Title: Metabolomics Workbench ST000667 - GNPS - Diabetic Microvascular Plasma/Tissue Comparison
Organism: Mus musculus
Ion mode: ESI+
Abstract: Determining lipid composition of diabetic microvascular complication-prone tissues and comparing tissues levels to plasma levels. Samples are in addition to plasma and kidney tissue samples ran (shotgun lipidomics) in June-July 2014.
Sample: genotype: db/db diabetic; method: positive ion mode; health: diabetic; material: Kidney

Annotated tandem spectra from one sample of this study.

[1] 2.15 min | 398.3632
large [> 25 %]	363.326 [C24H43O2+ (loss of H2O + NH3)],381.336 [C24H45O3+ (loss of NH3)]
small [≤ 25 %]	109.102 [C8H13+],123.118 [C9H15+],151.149 [C11H19+],163.148,191.180,345.316 [C24H41O+ (loss of 2 H2O + NH3)],398.364 [C24H48NO3+ (precursor)]
Annotation: C24H48NO3+; most likely C24H44O3 as [M+NH4]+. No structure assigned.
Candidates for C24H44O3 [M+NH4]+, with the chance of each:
  O=C1CCCCCCCCCCCCCCCCCCC(=O)OCCCC1 (in silico) 7%
  something else 93%

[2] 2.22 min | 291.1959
large [> 25 %]	133.066 [C9H9O+],161.060 [C10H9O2+],179.071 [C10H11O3+]
small [≤ 25 %]	118.042,291.196 [C18H27O3+ (precursor)]
Annotation: [M+H]+ of Octinoxate (C18H26O3); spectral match. CCCCC(CC)COC(=O)C=Cc1ccc(OC)cc1

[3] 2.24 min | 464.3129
large [> 25 %]	292.300 [C20H38N+],464.314 [C23H47NO6P+ (precursor)]
small [≤ 25 %]	155.010 [C3H8O5P+],171.138 [C10H19O2+],292.327,310.310 [C20H40NO+],390.277 [C20H41NO4P+ (loss of C3H6O2)],446.304 [C23H45NO5P+ (loss of H2O)],447.121
Annotation: Lipid LPE O-18:2 (C23H46NO6P, [M+H]+); chains and positions are not fixed.

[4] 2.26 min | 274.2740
large [> 25 %]	274.277 [C16H36NO2+ (precursor)]
small [≤ 25 %]	55.062,59.063,107.087 [C8H11+],145.095,257.249 [C16H33O2+ (loss of NH3)],257.265
Annotation: The ion is C16H36NO2+.

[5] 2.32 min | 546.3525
large [> 25 %]	487.280 [C23H45NaO7P+ (loss of C3H9N)],546.352 [C26H54NNaO7P+ (precursor)]
small [≤ 25 %]	104.108 [C5H14NO+],146.982 [C2H5NaO4P+],341.306 [C21H41O3+]
Annotation: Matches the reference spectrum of LPC 18:0: C26H54NO7P, ion [M+Na]+.
